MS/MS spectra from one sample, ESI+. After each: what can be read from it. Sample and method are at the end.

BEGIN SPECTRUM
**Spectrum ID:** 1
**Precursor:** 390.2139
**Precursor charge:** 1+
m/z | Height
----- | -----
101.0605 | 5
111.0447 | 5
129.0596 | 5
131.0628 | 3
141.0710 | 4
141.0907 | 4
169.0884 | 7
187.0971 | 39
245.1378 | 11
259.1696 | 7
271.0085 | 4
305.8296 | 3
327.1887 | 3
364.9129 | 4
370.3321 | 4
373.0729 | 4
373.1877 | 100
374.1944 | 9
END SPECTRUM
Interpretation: C18H32NO8+; most likely C18H28O8 as [M+NH4]+. No structure assigned. Elutes at 5.2 min.
Possible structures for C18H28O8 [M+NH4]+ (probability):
- 0.09 O=C1CCCCC(=O)OCCCOC(=O)CCCCC(=O)OCCCO1 (in silico)
- 0.05 CC1COC(=O)CCCCC(=O)OC(C)COC(=O)CCCCC(=O)O1 (in silico)
- 0.03 CC1COC(=O)CCCCC(=O)OCC(C)OC(=O)CCCCC(=O)O1 (in silico)
- 0.83 something else
Peak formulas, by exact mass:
- 373.1877: C18H29O8+ (NH3 lost)
- 259.1696: C17H23O2+
- 245.1378: C12H21O5+
- 187.0971: C9H15O4+
- 141.0710: C11H9+
- 111.0447: C6H7O2+
- 101.0605: C5H9O2+

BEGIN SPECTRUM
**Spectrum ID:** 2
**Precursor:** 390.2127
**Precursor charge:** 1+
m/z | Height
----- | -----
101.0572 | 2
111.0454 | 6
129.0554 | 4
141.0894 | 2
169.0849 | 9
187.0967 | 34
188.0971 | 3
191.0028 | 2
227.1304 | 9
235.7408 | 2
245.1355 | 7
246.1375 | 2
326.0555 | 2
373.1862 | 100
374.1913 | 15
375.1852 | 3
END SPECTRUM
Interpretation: C18H32NO8+; most likely C18H28O8 as [M+NH4]+. No structure assigned. Elutes at 5.2 min.
Possible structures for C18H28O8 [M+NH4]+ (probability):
- 0.09 O=C1CCCCC(=O)OCCCOC(=O)CCCCC(=O)OCCCO1 (in silico)
- 0.05 CC1COC(=O)CCCCC(=O)OC(C)COC(=O)CCCCC(=O)O1 (in silico)
- 0.03 CC1COC(=O)CCCCC(=O)OCC(C)OC(=O)CCCCC(=O)O1 (in silico)
- 0.83 something else
Peak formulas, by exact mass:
- 373.1862: C18H29O8+ (NH3 lost)
- 187.0967: C9H15O4+
- 169.0849: C9H13O3+
- 111.0454: C6H7O2+

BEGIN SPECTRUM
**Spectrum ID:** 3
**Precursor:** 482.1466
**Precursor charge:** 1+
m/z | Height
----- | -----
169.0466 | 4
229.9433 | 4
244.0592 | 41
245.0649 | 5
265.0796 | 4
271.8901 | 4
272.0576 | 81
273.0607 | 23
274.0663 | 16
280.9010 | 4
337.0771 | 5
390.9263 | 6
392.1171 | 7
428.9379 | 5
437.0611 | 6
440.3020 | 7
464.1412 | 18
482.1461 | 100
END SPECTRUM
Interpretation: C25H24NO9+; most likely C25H23NO9 as [M+H]+. No structure assigned. Elutes at 5.2 min.
Peak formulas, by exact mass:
- 482.1461: C25H24NO9+ precursor
- 272.0576: C14H10NO5+
- 244.0592: C13H10NO4+

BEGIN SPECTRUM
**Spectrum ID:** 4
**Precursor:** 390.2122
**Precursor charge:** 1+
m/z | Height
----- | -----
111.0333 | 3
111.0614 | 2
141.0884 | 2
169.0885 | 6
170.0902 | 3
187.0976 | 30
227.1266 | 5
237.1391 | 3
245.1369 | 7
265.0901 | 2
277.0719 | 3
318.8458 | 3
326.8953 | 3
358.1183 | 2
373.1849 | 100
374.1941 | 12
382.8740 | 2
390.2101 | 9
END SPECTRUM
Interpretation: C18H32NO8+; most likely C18H28O8 as [M+NH4]+. No structure assigned. Elutes at 5.3 min.
Possible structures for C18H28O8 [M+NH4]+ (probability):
- 0.09 O=C1CCCCC(=O)OCCCOC(=O)CCCCC(=O)OCCCO1 (in silico)
- 0.05 CC1COC(=O)CCCCC(=O)OC(C)COC(=O)CCCCC(=O)O1 (in silico)
- 0.03 CC1COC(=O)CCCCC(=O)OCC(C)OC(=O)CCCCC(=O)O1 (in silico)
- 0.83 something else
Peak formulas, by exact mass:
- 390.2101: C18H32NO8+ precursor
- 373.1849: C18H29O8+ (NH3 lost)
- 245.1369: C12H21O5+
- 227.1266: C12H19O4+
- 187.0976: C9H15O4+

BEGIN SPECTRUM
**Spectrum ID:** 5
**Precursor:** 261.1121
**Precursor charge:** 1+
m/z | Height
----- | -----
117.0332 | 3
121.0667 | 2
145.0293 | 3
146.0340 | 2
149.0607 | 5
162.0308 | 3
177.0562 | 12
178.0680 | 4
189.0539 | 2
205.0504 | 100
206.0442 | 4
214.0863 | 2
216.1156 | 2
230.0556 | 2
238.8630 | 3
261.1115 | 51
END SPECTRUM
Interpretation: C15H17O4+; most likely C15H16O4 as [M+H]+. No structure assigned. Class: Coumarins and derivatives. Elutes at 5.3 min.
Peak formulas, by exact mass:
- 261.1115: C15H17O4+ precursor
- 205.0504: C11H9O4+ (C4H8 lost)
- 149.0607: C9H9O2+

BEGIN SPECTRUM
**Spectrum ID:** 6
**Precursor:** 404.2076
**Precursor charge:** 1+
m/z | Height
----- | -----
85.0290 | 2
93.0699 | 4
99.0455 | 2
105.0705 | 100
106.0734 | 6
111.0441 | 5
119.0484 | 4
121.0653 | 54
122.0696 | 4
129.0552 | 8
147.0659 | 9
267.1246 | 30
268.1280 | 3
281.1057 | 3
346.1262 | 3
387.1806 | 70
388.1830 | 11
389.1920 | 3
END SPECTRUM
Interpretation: Ion formula C22H30NO6+; adduct and structure open. Elutes at 5.4 min.
Peak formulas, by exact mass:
- 387.1806: C22H27O6+ (NH3 lost)
- 147.0659: C6H11O4+
- 129.0552: C6H9O3+
- 121.0653: C8H9O+
- 111.0441: C6H7O2+
- 105.0705: C8H9+
- 93.0699: C7H9+

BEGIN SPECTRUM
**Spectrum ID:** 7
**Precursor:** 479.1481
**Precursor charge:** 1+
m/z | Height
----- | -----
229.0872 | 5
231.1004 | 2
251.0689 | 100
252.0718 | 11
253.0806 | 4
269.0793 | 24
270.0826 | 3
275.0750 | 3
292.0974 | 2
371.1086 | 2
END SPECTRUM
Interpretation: Ion formula C28H24NaO6+; adduct and structure open. Elutes at 5.4 min.
Peak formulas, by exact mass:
- 229.0872: C14H13O3+

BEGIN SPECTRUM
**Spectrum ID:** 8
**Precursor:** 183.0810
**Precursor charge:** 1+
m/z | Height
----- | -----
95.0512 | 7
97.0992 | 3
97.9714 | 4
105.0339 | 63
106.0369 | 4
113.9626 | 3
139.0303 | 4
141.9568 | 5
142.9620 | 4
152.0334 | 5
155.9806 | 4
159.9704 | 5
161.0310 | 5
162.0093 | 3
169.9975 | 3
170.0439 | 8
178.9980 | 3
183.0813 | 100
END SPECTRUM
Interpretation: C13H11O+; most likely C13H10O as [M+H]+. No structure assigned. Class: Benzene and substituted derivatives. Elutes at 5.6 min.
Possible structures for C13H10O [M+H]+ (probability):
- 0.43 Benzophenone, O=C(c1ccccc1)c1ccccc1
- 0.57 something else
Peak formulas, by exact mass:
- 183.0813: C13H11O+ precursor
- 105.0339: C7H5O+ (C6H6 lost)

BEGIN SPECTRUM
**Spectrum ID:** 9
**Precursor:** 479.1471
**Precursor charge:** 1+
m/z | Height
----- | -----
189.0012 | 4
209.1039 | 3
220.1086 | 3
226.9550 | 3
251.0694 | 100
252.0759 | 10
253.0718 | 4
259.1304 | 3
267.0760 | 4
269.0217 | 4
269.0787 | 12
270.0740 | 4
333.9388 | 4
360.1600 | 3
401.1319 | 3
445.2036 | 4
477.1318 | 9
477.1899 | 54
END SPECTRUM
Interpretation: Ion formula C28H24NaO6+; adduct and structure open. Elutes at 5.7 min.

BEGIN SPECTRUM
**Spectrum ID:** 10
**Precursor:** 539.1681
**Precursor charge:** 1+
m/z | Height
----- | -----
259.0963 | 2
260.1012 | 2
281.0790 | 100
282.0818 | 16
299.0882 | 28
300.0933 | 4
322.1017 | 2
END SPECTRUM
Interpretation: Ion formula C30H28NaO8+; adduct and structure open. Elutes at 5.8 min.
Peak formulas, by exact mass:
- 299.0882: C15H16NaO5+

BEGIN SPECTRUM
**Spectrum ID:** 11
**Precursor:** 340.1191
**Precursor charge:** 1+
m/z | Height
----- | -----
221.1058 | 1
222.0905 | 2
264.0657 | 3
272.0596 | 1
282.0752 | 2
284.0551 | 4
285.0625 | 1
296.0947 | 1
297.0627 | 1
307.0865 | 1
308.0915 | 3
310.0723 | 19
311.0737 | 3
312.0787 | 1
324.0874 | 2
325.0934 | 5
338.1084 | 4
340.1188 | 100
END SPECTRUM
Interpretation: C19H18NO5+; most likely C19H17NO5 as [M+H]+. No structure assigned. Elutes at 5.9 min.
Possible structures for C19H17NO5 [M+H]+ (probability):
- 0.20 COc1c(O)ccc2c(=O)c3c(O)cc4c(c3[nH]c12)C=CC(C)(C)O4
- 0.05 Citracridone III, Cn1c2c(O)c(O)ccc2c(=O)c2c(O)cc3c(c21)C=CC(C)(C)O3
- 0.75 something else
Peak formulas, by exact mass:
- 340.1188: C19H18NO5+ precursor
- 324.0874: C18H14NO5+ (CH4 lost)
- 310.0723: C17H12NO5+ (C2H6 lost)
- 308.0915: C18H14NO4+ (CH4O lost)
- 284.0551: C15H10NO5+ (C4H8 lost)
- 282.0752: C16H12NO4+ (C3H6O lost)
- 264.0657: C16H10NO3+ (C3H8O2 lost)
- 222.0905: C15H12NO+

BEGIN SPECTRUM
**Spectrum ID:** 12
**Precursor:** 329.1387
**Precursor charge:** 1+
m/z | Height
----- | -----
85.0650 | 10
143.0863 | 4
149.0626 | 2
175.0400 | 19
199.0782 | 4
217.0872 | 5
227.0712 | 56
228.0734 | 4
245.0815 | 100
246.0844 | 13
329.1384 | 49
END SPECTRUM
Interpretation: Ion formula C19H21O5+; adduct and structure open. Class: Coumarins and derivatives. Elutes at 5.9 min.
Possible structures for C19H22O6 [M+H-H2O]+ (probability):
- 0.13 CC(C)CC(=O)OC1C(O)c2c(ccc3ccc(=O)oc23)OC1(C)C
- 0.87 something else
Peak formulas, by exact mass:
- 329.1384: C19H21O5+ precursor
- 245.0815: C14H13O4+ (C5H8O lost)
- 227.0712: C14H11O3+
- 217.0872: C13H13O3+
- 175.0400: C10H7O3+
- 143.0863: C11H11+
- 85.0650: C5H9O+

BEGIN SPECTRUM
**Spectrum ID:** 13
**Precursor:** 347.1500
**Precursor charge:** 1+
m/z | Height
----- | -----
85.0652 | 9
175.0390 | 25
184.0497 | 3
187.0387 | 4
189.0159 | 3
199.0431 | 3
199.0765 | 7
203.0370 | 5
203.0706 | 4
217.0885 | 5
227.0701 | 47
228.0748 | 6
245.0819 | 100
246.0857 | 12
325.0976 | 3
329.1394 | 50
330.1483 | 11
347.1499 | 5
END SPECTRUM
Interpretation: C19H23O6+; most likely C19H22O6 as [M+H]+. No structure assigned. Class: Coumarins and derivatives. Elutes at 5.9 min.
Possible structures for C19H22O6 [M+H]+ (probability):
- 0.47 CC(C)CC(=O)OC1C(O)c2c(ccc3ccc(=O)oc23)OC1(C)C
- 0.08 CCC(C)C(=O)OC1C(O)c2c(ccc3ccc(=O)oc23)OC1(C)C
- 0.03 CC(C)CC(=O)OC1c2c(ccc3ccc(=O)oc23)OC(C)(C)C1O
- 0.42 something else
Peak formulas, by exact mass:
- 347.1499: C19H23O6+ precursor
- 329.1394: C19H21O5+ (H2O lost)
- 245.0819: C14H13O4+
- 227.0701: C14H11O3+
- 199.0765: C13H11O2+
- 175.0390: C10H7O3+
- 85.0652: C5H9O+

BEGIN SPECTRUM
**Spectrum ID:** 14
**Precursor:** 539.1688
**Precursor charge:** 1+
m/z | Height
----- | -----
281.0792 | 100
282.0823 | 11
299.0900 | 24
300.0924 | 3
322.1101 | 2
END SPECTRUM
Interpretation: Ion formula C30H28NaO8+; adduct and structure open. Elutes at 6.1 min.

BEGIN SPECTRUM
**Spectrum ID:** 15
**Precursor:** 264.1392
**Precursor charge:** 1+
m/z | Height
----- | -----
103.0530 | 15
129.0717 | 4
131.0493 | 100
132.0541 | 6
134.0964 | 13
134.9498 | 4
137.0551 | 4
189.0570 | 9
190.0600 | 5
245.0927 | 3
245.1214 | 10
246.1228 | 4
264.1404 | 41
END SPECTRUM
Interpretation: Ion formula probably C18H18NO+. Elutes at 6.3 min.
Possible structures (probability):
- 0.30 N-methyl-3-phenyl-N-[(Z)-2-phenylethenyl]prop-2-enamide, CN(C=Cc1ccccc1)C(=O)C=Cc1ccccc1 as [M+H]+
- 0.06 O=C(C=Cc1ccccc1)NC1(c2ccccc2)CC1 as [M+H]+ (in silico)
- 0.03 N-(2-hydroxy-2-phenylethyl)-N-methyl-3-phenylprop-2-enamide, CN(CC(O)c1ccccc1)C(=O)C=Cc1ccccc1 as [M+H-H2O]+
- 0.61 something else
Peak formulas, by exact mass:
- 264.1404: C18H18NO+ precursor
- 134.0964: C9H12N+
- 131.0493: C9H7O+
- 103.0530: C8H7+

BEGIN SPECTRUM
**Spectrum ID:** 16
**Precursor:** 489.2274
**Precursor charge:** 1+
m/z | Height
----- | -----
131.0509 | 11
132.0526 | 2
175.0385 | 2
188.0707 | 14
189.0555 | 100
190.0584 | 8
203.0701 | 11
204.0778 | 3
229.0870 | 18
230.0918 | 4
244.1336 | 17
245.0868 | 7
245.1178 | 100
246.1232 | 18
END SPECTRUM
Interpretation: Ion formula C30H33O6+; adduct and structure open. Elutes at 6.3 min.
Peak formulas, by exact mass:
- 245.1178: C15H17O3+
- 229.0870: C14H13O3+
- 203.0701: C12H11O3+
- 189.0555: C11H9O3+

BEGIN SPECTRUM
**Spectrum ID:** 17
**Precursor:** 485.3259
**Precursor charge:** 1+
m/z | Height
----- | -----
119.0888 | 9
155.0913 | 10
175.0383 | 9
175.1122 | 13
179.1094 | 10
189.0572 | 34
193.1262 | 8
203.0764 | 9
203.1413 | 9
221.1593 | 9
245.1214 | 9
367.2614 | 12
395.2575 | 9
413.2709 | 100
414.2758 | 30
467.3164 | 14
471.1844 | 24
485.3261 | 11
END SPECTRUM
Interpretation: Ion formula C30H45O5+; adduct and structure open. Elutes at 6.7 min.
Peak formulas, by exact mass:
- 485.3261: C30H45O5+ precursor
- 467.3164: C30H43O4+ (H2O lost)
- 413.2709: C26H37O4+ (C4H8O lost)
- 395.2575: C26H35O3+ (C4H10O2 lost)
- 367.2614: C25H35O2+
- 203.1413: C14H19O+
- 175.1122: C12H15O+
- 175.0383: C10H7O3+

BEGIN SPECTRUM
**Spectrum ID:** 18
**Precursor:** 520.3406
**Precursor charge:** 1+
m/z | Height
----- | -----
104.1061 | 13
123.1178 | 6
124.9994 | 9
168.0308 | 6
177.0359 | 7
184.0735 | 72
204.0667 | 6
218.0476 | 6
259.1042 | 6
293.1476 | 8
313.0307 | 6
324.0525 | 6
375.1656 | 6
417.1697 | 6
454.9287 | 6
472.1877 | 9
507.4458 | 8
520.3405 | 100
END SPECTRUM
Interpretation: [M+H]+ of LPC 18:2, C26H50NO7P (rule-based lipid annotation). Elutes at 7.0 min.
Peak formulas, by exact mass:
- 520.3405: C26H51NO7P+ precursor
- 204.0667: C11H10NO3+
- 184.0735: C5H15NO4P+
- 124.9994: C2H6O4P+
- 123.1178: C9H15+
- 104.1061: C5H14NO+

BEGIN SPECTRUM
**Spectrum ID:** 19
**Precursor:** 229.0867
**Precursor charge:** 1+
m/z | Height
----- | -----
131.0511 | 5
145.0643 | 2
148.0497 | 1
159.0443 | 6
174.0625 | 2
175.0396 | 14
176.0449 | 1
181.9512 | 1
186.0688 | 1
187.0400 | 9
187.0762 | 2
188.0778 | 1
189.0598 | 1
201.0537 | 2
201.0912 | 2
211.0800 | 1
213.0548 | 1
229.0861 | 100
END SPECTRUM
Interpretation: Ion formula C14H13O3+; adduct and structure open. Elutes at 7.1 min.
Peak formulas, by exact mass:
- 229.0861: C14H13O3+ precursor
- 213.0548: C13H9O3+ (CH4 lost)
- 201.0912: C13H13O2+ (CO lost)
- 201.0537: C12H9O3+ (C2H4 lost)
- 187.0762: C12H11O2+ (C2H2O lost)
- 187.0400: C11H7O3+ (C3H6 lost)
- 175.0396: C10H7O3+ (C4H6 lost)
- 159.0443: C10H7O2+ (C4H6O lost)
- 145.0643: C10H9O+ (C4H4O2 lost)

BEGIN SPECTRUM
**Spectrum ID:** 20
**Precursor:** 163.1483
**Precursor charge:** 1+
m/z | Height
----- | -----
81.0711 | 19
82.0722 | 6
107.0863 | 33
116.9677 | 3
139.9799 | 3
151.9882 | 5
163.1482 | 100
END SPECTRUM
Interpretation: Ion formula C12H19+; adduct and structure open. Elutes at 7.1 min.
Possible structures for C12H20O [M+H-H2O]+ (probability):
- 0.13 2-ethenyl-1,3,3-trimethylbicyclo[2.2.1]heptan-2-ol, C=CC1(O)C2(C)CCC(C2)C1(C)C
- 0.07 3,5-dimethyladamantan-1-ol, CC12CC3CC(C)(C1)CC(O)(C3)C2
- 0.04 1,3-dimethyladamantan-2-ol, CC12CC3CC(C1)CC(C)(C3)C2O
- 0.76 something else
Peak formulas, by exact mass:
- 163.1482: C12H19+ precursor
- 107.0863: C8H11+ (C4H8 lost)
- 81.0711: C6H9+ (C6H10 lost)

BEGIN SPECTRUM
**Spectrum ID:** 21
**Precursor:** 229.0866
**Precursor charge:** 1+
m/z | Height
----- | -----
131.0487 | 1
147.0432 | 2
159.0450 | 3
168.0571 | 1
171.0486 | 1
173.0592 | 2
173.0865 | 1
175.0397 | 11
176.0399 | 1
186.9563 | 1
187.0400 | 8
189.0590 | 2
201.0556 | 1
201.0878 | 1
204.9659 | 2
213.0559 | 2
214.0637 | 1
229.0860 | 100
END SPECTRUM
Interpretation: Ion formula C14H13O3+; adduct and structure open. Class: Coumarins and derivatives. Elutes at 7.1 min.
Peak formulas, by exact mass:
- 229.0860: C14H13O3+ precursor
- 213.0559: C13H9O3+ (CH4 lost)
- 201.0556: C12H9O3+ (C2H4 lost)
- 187.0400: C11H7O3+ (C3H6 lost)
- 175.0397: C10H7O3+ (C4H6 lost)
- 173.0592: C11H9O2+ (C3H4O lost)
- 159.0450: C10H7O2+ (C4H6O lost)
- 147.0432: C9H7O2+ (C5H6O lost)
- 131.0487: C9H7O+ (C5H6O2 lost)

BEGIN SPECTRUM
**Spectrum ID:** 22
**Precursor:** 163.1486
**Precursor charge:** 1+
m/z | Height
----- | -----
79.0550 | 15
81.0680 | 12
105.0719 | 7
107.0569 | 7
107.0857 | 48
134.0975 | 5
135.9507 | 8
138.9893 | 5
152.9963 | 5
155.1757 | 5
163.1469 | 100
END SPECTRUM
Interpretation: Ion formula C12H19+; adduct and structure open. Elutes at 7.5 min.
Peak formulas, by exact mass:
- 163.1469: C12H19+ precursor
- 107.0857: C8H11+ (C4H8 lost)
- 79.0550: C6H7+ (C6H12 lost)

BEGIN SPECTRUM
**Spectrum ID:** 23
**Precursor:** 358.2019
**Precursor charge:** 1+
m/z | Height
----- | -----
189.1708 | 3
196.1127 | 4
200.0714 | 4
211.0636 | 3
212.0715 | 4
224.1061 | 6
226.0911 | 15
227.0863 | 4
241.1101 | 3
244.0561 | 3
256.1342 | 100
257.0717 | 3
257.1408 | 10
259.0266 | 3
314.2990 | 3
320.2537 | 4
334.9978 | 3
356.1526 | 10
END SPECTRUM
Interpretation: Ion formula C21H28NO4+; adduct and structure open. Elutes at 7.5 min.
Peak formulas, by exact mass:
- 256.1342: C16H18NO2+
- 227.0863: C18H11+
- 224.1061: C15H14NO+

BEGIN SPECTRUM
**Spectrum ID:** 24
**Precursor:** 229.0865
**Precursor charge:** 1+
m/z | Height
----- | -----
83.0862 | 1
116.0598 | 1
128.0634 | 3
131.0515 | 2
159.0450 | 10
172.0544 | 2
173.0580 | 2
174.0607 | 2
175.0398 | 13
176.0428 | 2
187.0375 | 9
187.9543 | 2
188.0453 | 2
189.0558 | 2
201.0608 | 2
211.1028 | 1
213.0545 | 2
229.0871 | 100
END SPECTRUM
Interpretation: Ion formula C14H13O3+; adduct and structure open. Class: Coumarins and derivatives. Elutes at 7.7 min.
Peak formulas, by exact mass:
- 229.0871: C14H13O3+ precursor
- 213.0545: C13H9O3+ (CH4 lost)
- 189.0558: C11H9O3+ (C3H4 lost)
- 187.0375: C11H7O3+ (C3H6 lost)
- 175.0398: C10H7O3+ (C4H6 lost)
- 173.0580: C11H9O2+ (C3H4O lost)
- 159.0450: C10H7O2+ (C4H6O lost)

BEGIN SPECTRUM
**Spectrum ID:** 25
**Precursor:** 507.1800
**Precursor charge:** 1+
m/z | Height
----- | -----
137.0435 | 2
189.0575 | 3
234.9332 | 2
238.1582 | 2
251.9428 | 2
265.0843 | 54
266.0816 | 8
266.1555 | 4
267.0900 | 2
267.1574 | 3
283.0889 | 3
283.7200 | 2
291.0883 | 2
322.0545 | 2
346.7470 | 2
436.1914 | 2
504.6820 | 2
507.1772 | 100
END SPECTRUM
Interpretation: Ion formula C30H28NaO6+; adduct and structure open. Class: Coumarins and derivatives. Another ion of the same compound would help confirm this. Elutes at 7.7 min.

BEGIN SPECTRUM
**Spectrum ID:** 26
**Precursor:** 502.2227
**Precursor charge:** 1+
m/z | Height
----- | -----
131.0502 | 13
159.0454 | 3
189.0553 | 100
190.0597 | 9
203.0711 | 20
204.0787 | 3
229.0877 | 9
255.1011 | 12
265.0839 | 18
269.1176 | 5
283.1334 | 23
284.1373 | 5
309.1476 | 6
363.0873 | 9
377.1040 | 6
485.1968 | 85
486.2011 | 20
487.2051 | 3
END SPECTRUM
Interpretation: C30H32NO6+; most likely C30H28O6 as [M+NH4]+. No structure assigned. Elutes at 7.8 min.
Peak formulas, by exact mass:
- 485.1968: C30H29O6+ (NH3 lost)
- 377.1040: C22H17O6+
- 363.0873: C21H15O6+
- 309.1476: C20H21O3+
- 283.1334: C18H19O3+
- 269.1176: C17H17O3+
- 265.0839: C17H13O3+
- 255.1011: C16H15O3+
- 203.0711: C12H11O3+
- 189.0553: C11H9O3+
- 131.0502: C9H7O+

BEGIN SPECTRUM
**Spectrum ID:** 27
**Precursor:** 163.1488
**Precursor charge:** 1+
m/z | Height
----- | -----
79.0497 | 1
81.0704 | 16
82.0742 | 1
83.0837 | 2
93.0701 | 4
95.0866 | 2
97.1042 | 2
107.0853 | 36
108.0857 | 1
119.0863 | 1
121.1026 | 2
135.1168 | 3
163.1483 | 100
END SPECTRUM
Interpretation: Ion formula C12H19+; adduct and structure open. Elutes at 8.0 min.
Peak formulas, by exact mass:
- 163.1483: C12H19+ precursor
- 135.1168: C10H15+ (C2H4 lost)
- 107.0853: C8H11+ (C4H8 lost)
- 95.0866: C7H11+ (C5H8 lost)
- 93.0701: C7H9+ (C5H10 lost)
- 81.0704: C6H9+ (C6H10 lost)

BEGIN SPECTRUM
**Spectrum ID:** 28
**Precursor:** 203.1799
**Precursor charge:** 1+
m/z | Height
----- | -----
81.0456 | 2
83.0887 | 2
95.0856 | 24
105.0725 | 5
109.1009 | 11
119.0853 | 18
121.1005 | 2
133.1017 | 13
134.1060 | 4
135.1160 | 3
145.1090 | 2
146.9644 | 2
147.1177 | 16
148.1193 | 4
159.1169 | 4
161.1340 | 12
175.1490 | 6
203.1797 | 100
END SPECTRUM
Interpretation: Ion formula C15H23+; adduct and structure open. Elutes at 8.0 min.
Peak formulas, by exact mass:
- 203.1797: C15H23+ precursor
- 175.1490: C13H19+ (C2H4 lost)
- 159.1169: C12H15+ (C3H8 lost)
- 147.1177: C11H15+ (C4H8 lost)
- 135.1160: C10H15+ (C5H8 lost)
- 133.1017: C10H13+ (C5H10 lost)
- 121.1005: C9H13+ (C6H10 lost)
- 119.0853: C9H11+ (C6H12 lost)
- 109.1009: C8H13+ (C7H10 lost)
- 95.0856: C7H11+

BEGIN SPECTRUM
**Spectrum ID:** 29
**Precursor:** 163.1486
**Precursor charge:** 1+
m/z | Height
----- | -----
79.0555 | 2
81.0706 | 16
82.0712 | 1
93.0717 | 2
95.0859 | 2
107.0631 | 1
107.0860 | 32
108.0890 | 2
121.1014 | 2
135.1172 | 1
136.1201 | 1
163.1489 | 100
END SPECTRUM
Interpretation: Ion formula C12H19+; adduct and structure open. Elutes at 8.0 min.
Peak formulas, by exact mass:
- 163.1489: C12H19+ precursor
- 121.1014: C9H13+ (C3H6 lost)
- 107.0860: C8H11+ (C4H8 lost)
- 95.0859: C7H11+ (C5H8 lost)
- 81.0706: C6H9+ (C6H10 lost)
- 79.0555: C6H7+ (C6H12 lost)

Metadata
Sample origin: Citrus sinensis
Instrument: maXis 4G
Preparation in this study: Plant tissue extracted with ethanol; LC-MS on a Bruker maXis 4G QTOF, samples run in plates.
Sample: genotype: rootstock: 897 (Cleo x Flying Dragon Trifoliate); hlb disease rating: 4; strain: Ruby Red; material: Roots; health: Sick
Project: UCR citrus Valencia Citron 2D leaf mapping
